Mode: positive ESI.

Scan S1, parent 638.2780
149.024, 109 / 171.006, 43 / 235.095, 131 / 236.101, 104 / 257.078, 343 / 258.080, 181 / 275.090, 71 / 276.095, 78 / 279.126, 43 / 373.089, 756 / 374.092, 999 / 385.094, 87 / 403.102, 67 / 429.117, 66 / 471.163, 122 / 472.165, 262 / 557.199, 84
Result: No annotation. RT = 1008 s

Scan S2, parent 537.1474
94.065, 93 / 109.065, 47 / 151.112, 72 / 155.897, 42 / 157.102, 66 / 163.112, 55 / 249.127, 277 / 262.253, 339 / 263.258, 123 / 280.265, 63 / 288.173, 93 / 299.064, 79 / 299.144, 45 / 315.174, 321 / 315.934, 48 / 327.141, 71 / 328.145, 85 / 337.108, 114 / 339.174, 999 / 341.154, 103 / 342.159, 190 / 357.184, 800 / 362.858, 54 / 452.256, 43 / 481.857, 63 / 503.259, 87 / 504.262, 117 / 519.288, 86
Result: Not annotated. RT = 1255 s

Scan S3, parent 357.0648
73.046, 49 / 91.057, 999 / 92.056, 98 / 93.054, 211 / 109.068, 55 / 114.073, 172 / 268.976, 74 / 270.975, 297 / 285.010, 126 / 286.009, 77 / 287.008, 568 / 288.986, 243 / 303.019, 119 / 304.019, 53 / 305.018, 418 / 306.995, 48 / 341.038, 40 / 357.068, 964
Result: Unassigned. RT = 1254 s

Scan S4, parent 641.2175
351.180, 29 C19H27O6+ / 467.131, 19 / 525.135, 444 C25H26NaO11+ / 569.201, 23 C30H33O11+ / 583.214, 101 / 641.219, 999 precursor
Result: Ion C31H38NaO13+, likely [M+Na]+ of C31H38O13; structure open. RT = 992 s

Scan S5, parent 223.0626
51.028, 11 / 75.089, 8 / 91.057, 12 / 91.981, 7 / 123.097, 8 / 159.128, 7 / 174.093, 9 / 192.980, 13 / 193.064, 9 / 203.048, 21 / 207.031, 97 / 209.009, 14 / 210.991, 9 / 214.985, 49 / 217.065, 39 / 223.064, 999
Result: Not annotated. RT = 1292 s

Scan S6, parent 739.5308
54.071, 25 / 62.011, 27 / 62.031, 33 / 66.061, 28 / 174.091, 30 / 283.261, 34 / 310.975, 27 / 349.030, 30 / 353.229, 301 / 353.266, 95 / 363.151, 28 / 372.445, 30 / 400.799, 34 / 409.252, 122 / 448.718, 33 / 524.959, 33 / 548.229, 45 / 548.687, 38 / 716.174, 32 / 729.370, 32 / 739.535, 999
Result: Unassigned. RT = 1234 s

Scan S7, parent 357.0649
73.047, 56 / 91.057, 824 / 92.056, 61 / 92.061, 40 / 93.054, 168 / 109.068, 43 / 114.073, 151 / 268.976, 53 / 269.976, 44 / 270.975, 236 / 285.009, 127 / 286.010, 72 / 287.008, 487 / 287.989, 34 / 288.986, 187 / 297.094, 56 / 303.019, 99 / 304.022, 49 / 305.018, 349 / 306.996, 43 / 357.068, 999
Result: Unknown. RT = 1256 s

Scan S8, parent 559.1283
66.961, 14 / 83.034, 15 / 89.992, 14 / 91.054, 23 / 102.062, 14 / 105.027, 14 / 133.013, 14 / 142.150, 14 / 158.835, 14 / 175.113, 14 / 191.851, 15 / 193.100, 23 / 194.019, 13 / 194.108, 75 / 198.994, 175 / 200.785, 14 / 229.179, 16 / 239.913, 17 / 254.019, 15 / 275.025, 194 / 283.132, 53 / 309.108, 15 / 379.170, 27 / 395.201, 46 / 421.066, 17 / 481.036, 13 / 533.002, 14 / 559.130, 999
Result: Not annotated. RT = 1254 s

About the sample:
Source given for the study: environmental samples
Mass spectrometer: LTQ Orbitrap Elite
Extract: solid phase extraction, PPL 200 mg
Material: bulk seawater dissolved organic matter
Data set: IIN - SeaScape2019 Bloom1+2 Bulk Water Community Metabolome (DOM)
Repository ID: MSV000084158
